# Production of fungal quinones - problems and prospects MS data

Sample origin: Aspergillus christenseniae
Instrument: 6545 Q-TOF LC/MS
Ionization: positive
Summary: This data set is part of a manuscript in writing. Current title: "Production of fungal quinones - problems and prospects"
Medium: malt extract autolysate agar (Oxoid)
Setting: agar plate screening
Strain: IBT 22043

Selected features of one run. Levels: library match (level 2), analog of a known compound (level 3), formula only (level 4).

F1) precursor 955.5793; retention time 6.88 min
62.058 : 86; 86.096 : 18 C5H12N+; 198.049 : 15; 240.820 : 10; 263.236 : 16 C18H31O+; 263.743 : 15; 306.279 : 16 C20H36NO+; 337.275 : 100; 460.281 : 25; 478.296 : 44
-> Composition C46H89N2O14P2+; not identified further.

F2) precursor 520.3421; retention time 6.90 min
86.096 : 6 C5H12N+; 104.107 : 84 C5H14NO+; 184.073 : 100 C12H10NO+; 502.329 : 15; 520.341 : 71 precursor
-> LPC 18:2, C26H50NO7P, [M+H]+; lysophosphatidylcholine by its class-specific fragments.

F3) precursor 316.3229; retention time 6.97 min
41.037 : 39 C3H5+; 42.033 : 40 C2H4N+; 43.053 : 58 C3H7+; 44.049 : 37 C2H6N+; 45.032 : 20; 57.068 : 100 C4H9+; 70.064 : 66 C4H8N+; 88.075 : 65 C4H10NO+; 102.090 : 16 C5H12NO+; 106.085 : 32 C4H12NO2+
-> Likely formula C19H41NO2 ([M+H]+, ion C19H42NO2+).
Possible structures for C19H41NO2 [M+H]+ (probability): 2-[2-hydroxyethyl(pentadecyl)amino]ethanol, CCCCCCCCCCCCCCCN(CCO)CCO, p=44%; 2-[2-hydroxyethyl(13-methyltetradecyl)amino]ethanol, CC(C)CCCCCCCCCCCCN(CCO)CCO, p=4%; something else, p=52%

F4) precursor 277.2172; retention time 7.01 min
67.054 : 20 C5H7+; 109.100 : 13 C8H13+ (C10H16O2 lost); 121.098 : 9; 123.116 : 28 C9H15+ (C9H14O2 lost); 153.089 : 15 C9H13O2+ (C9H16 lost); 163.146 : 12; 185.135 : 14; 241.194 : 12 C18H25+ (2 H2O lost); 259.205 : 23 C18H27O+ (H2O lost); 277.215 : 100 precursor
-> Composition C18H29O2+; not identified further.

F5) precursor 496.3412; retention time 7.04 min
60.080 : 23 C3H10N+; 71.073 : 3; 86.096 : 65 C5H12N+; 104.106 : 80 C5H14NO+; 124.999 : 15 C2H6O4P+; 166.062 : 7 C5H13NO3P+; 184.073 : 100; 313.274 : 3
-> lysophosphatidylcholine; LPC 16:0; C24H50NO7P; [M+H]+.

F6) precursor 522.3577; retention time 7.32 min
86.095 : 6 C5H12N+; 104.106 : 78 C5H14NO+; 184.073 : 100 C12H10NO+; 258.111 : 4; 339.290 : 5; 504.345 : 13; 522.355 : 73 precursor
-> Level 3: LPC 18:1 | C26H52NO7P | [M+H]+.

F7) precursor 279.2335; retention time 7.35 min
69.070 : 53 C5H9+; 93.068 : 49 C7H9+ (C11H22O2 lost); 95.084 : 100 C7H11+ (C11H20O2 lost); 97.064 : 45 C6H9O+ (C12H22O lost); 135.079 : 47 C9H11O+ (C9H20O lost); 209.154 : 52; 219.209 : 74 C16H27+ (C2H4O2 lost); 233.226 : 48 C17H29+ (CH2O2 lost); 243.209 : 90 C18H27+ (2 H2O lost); 279.231 : 100 precursor
-> Composition C18H31O2+; not identified further.

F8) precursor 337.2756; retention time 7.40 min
67.053 : 54; 69.069 : 65 C5H9+; 81.069 : 100 C6H9+; 91.052 : 45; 105.068 : 43 C8H9+; 107.085 : 47 C8H11+; 121.099 : 66; 127.073 : 51; 147.115 : 54 C11H15+ (C10H22O3 lost); 217.193 : 65 C16H25+ (C5H12O3 lost)
-> Composition C21H37O3+; not identified further.
Possible structures for C21H36O3 [M+H]+ (probability): Pregnanetriol, CC(O)C1(O)CCC2C3CCC4CC(O)CCC4(C)C3CCC21C, p=36%; CC12CC(CO)C(O)CC1CCC1C2CCC2(C)C1CCC2(C)O, p=6%; COC1(OC)CCC2(C)C(CCC3C4CCC(O)C4(C)CCC32)C1, p=4%; something else, p=54%

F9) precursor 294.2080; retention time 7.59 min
57.068 : 16; 137.055 : 3; 161.096 : 3; 165.052 : 4; 176.114 : 3; 203.106 : 17; 221.117 : 100 C13H17O3+ (C4H11N lost); 231.209 : 4
-> Composition C17H28NO3+; not identified further. Another ion of the same compound would help confirm this.

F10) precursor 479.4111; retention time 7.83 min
95.084 : 6 C7H11+; 109.099 : 10 C8H13+; 127.111 : 12 C8H15O+; 149.132 : 6 C11H17+; 163.148 : 4; 203.178 : 4; 303.267 : 5 C21H35O+ (C9H20O3 lost); 425.376 : 28 C30H49O+ (3 H2O lost); 443.388 : 100 C30H51O2+ (2 H2O lost); 461.399 : 15
-> Best ion formula, uncertain: C30H55O4+.

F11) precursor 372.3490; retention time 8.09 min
42.033 : 4; 70.064 : 11 C4H8N+; 71.084 : 5 C5H11+; 88.075 : 100 C4H10NO+; 106.086 : 36 C4H12NO2+; 311.295 : 48; 372.348 : 14 precursor
-> Likely formula C22H45NO3 ([M+H]+, ion C22H46NO3+).
Possible structures for C22H45NO3 [M+H]+ (probability): N,N-bis(2-hydroxyethyl)octadecanamide, CCCCCCCCCCCCCCCCCC(=O)N(CCO)CCO, p=28%; 2-(2-hydroxyethylamino)ethyl octadecanoate, CCCCCCCCCCCCCCCCCC(=O)OCCNCCO, p=24%; something else, p=48%

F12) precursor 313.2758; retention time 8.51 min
43.053 : 23 C3H7+; 57.032 : 36 C3H5O+; 57.069 : 100 C4H9+; 69.069 : 13 C5H9+; 71.085 : 49 C5H11+; 81.069 : 19 C6H9+; 83.085 : 15 C6H11+; 85.100 : 26 C6H13+; 95.084 : 18 C7H11+; 313.274 : 16 precursor
-> Composition C19H37O3+; not identified further.

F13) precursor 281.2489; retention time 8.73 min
57.068 : 36; 69.069 : 39 C5H9+; 83.085 : 100 C6H11+ (C12H22O2 lost); 97.100 : 46 C7H13+ (C11H20O2 lost); 107.084 : 32; 111.115 : 34 C8H15+ (C10H18O2 lost); 121.101 : 29 C9H13+ (C9H20O2 lost); 125.132 : 35 C9H17+ (C9H16O2 lost); 161.130 : 30; 245.227 : 62
-> Composition C18H33O2+; not identified further. Class: Fatty Acyls.

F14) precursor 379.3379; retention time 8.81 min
57.068 : 45; 69.069 : 55 C5H9+; 83.085 : 37 C6H11+; 125.132 : 47 C9H17+; 145.101 : 14 C11H13+; 147.116 : 12 C11H15+; 159.117 : 15; 253.196 : 25; 309.256 : 26 C23H33+ (C5H10 lost); 379.335 : 100 precursor
-> Composition C28H43+; not identified further.
Possible structures (probability): Ergosterol, CC(C)C(C)C=CC(C)C1CCC2C3=CC=C4CC(O)CCC4(C)C3CCC21C as [M+H-H2O]+, p=26%; CC(C)C(C)C=CC(C)C1CCC2C3C(O)C=C4CC(O)CCC4(C)C3CCC12C as [M+H-2H2O]+, p=8%; CC1=C(C=CC2=CCCC3(C)C2CCC3C(C)C=CC(C)C(C)C)CC(O)CC1 as [M+H-H2O]+, p=4%; ergosta-7,22-diene-3beta,6beta-diol, CC(C)C(C)C=CC(C)C1CCC2C3=CC(O)C4CC(O)CCC4(C)C3CCC21C as [M+H-2H2O]+, p=3%; something else, p=59%

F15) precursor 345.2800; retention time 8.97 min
69.068 : 11; 97.099 : 11; 111.115 : 10 C8H15+; 123.042 : 100 C7H7O2+; 137.060 : 9; 163.074 : 63 C10H11O2+ (C13H26 lost); 177.090 : 18 C11H13O2+ (C12H24 lost); 205.120 : 10 C13H17O2+ (C10H20 lost); 247.169 : 11 C16H23O2+ (C7H14 lost); 345.278 : 58 precursor
-> Composition C23H37O2+; not identified further.

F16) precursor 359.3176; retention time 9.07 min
57.069 : 11 C4H9+; 71.084 : 14 C5H11+; 83.085 : 8 C6H11+; 85.100 : 9 C6H13+; 95.084 : 15 C7H11+; 97.100 : 11 C7H13+; 109.100 : 7 C8H13+; 123.115 : 7; 267.268 : 18 C18H35O+ (C3H8O3 lost); 341.305 : 100 C21H41O3+ (H2O lost)
-> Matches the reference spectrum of MG 18:0: C21H42O4, ion [M+H]+.

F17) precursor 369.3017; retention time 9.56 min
43.053 : 17 C3H7+; 57.032 : 12; 57.069 : 79 C4H9+; 69.068 : 10; 71.084 : 69 C5H11+; 85.100 : 35 C6H13+; 95.084 : 21 C7H11+; 97.100 : 21 C7H13+; 109.099 : 12; 369.299 : 100 precursor
-> Composition C22H41O4+; not identified further.
Possible structures for C22H40O4 [M+H]+ (probability): [(3S)-2-oxooxolan-3-yl] octadecanoate, CCCCCCCCCCCCCCCCCC(=O)OC1CCOC1=O, p=10%; something else, p=90%

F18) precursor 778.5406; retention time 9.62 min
184.073 : 100 C5H15NO4P+; 778.538 : 93 precursor
-> [M+H]+ of PC 36:6, C44H76NO8P (rule-based lipid annotation).

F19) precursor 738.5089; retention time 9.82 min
44.048 : 24 C2H6N+; 67.053 : 40 C5H7+; 79.053 : 23 C6H7+; 81.069 : 47 C6H9+; 93.069 : 44 C7H9+; 95.084 : 59 C7H11+; 109.100 : 25 C8H13+; 121.100 : 30 C9H13+; 135.116 : 26 C10H15+; 597.488 : 100
-> Lipid: PE 36:5 (C41H72NO8P, [M+H]+).

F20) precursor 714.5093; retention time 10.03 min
44.048 : 38 C2H6N+; 57.069 : 47 C4H9+; 67.053 : 46 C5H7+; 71.084 : 31 C5H11+; 81.069 : 60 C6H9+; 83.084 : 32 C6H11+; 95.085 : 33 C7H11+; 97.100 : 38 C7H13+; 109.100 : 38 C8H13+; 573.487 : 100
-> Lipid: PE 34:3 (C39H72NO8P, [M+H]+). Only the total of carbons and double bonds is known.

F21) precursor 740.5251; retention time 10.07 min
67.053 : 30 C5H7+; 81.069 : 65 C6H9+; 93.069 : 13 C7H9+; 95.084 : 40 C7H11+; 97.100 : 15 C7H13+; 109.100 : 27 C8H13+; 123.115 : 23 C9H15+; 263.237 : 16; 306.279 : 16; 599.503 : 100
-> Lipid: PE 36:4 (C41H74NO8P, [M+H]+).

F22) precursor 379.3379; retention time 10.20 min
41.037 : 6 C3H5+; 57.069 : 23 C4H9+; 69.069 : 100 C5H9+; 81.069 : 7 C6H9+; 83.084 : 33 C6H11+; 95.084 : 6 C7H11+; 109.099 : 7 C8H13+; 125.131 : 6 C9H17+; 133.100 : 6 C10H13+; 145.101 : 15 C11H13+
-> Composition C28H43+; not identified further.
Possible structures (probability): Ergosterol, CC(C)C(C)C=CC(C)C1CCC2C3=CC=C4CC(O)CCC4(C)C3CCC21C as [M+H-H2O]+, p=26%; CC(C)C(C)C=CC(C)C1CCC2C3C(O)C=C4CC(O)CCC4(C)C3CCC12C as [M+H-2H2O]+, p=8%; CC1=C(C=CC2=CCCC3(C)C2CCC3C(C)C=CC(C)C(C)C)CC(O)CC1 as [M+H-H2O]+, p=4%; ergosta-7,22-diene-3beta,6beta-diol, CC(C)C(C)C=CC(C)C1CCC2C3=CC(O)C4CC(O)CCC4(C)C3CCC21C as [M+H-2H2O]+, p=3%; something else, p=59%

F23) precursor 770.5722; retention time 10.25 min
86.095 : 3; 184.073 : 100 C5H15NO4P+; 770.569 : 83 precursor
-> Composition C43H81NO8P+; not identified further.

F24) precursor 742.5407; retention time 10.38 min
44.048 : 16 C2H6N+; 67.053 : 28 C5H7+; 69.068 : 39 C5H9+; 81.069 : 35 C6H9+; 83.085 : 21 C6H11+; 95.085 : 37 C7H11+; 107.084 : 19; 109.100 : 24 C8H13+; 123.116 : 20 C9H15+; 601.518 : 100 C39H69O4+ (C2H8NO4P lost)
-> phosphatidylethanolamine; PE 36:3; C41H76NO8P; [M+H]+. Sum composition; the individual chains are not resolved.

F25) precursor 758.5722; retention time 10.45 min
136.958 : 1; 184.073 : 14 C5H15NO4P+; 185.897 : 1; 702.867 : 1; 753.967 : 1; 758.570 : 100 precursor
-> phosphatidylcholine; PC 34:2; C42H80NO8P; [M+H]+. Only the total of carbons and double bonds is known.

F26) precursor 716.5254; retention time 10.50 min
56.049 : 42 C3H6N+; 57.069 : 43 C4H9+; 69.068 : 76; 71.084 : 70 C5H11+; 81.069 : 100 C6H9+; 83.085 : 48 C6H11+; 95.084 : 100 C7H11+; 107.084 : 37; 263.235 : 39 C18H31O+; 575.503 : 78
-> [M+H]+ of PE 34:2, C39H74NO8P (rule-based lipid annotation). Sum composition; the individual chains are not resolved.

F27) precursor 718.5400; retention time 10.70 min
44.048 : 26; 57.068 : 85; 67.052 : 42; 71.084 : 92 C5H11+; 83.086 : 27 C6H11+; 95.084 : 59 C7H11+; 97.099 : 31; 109.100 : 41 C8H13+; 111.115 : 29 C8H15+; 577.516 : 100 C37H69O4+ (C2H8NO4P lost)
-> Composition C39H77NO8P+; not identified further.

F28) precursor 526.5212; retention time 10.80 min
57.070 : 2 C4H9+; 71.085 : 1 C5H11+; 88.074 : 3; 270.278 : 14 C17H36NO+; 271.281 : 2; 283.262 : 14 C18H35O2+; 420.876 : 1; 454.660 : 1; 524.052 : 1; 526.519 : 100 precursor
-> Composition C33H68NO3+; not identified further.

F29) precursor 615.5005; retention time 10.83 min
67.053 : 66 C5H7+; 69.069 : 49 C5H9+; 79.053 : 34 C6H7+; 81.069 : 100 C6H9+; 93.069 : 45 C7H9+; 95.083 : 31; 109.099 : 41; 121.100 : 45 C9H13+; 135.116 : 30 C10H15+; 147.114 : 38
-> Best ion formula, uncertain: C39H67O5+.

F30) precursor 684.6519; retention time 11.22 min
60.043 : 100 C2H6NO+; 71.084 : 10 C5H11+; 74.058 : 13; 83.048 : 15 C5H7O+; 86.059 : 9 C4H8NO+; 121.100 : 12 C9H13+; 264.269 : 9; 265.250 : 18 C18H33O+; 282.278 : 79 C18H36NO+; 300.288 : 10 C18H38NO2+
-> Likely formula C42H85NO5 ([M+H]+, ion C42H86NO5+).

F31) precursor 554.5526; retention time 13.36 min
57.069 : 43 C4H9+; 71.084 : 42 C5H11+; 83.085 : 17 C6H11+; 88.075 : 28; 90.974 : 21; 270.278 : 85 C17H36NO+; 283.263 : 82 C18H35O2+; 288.289 : 19 C17H38NO2+; 298.311 : 73; 311.293 : 100 C20H39O2+
-> Composition C35H72NO3+; not identified further.
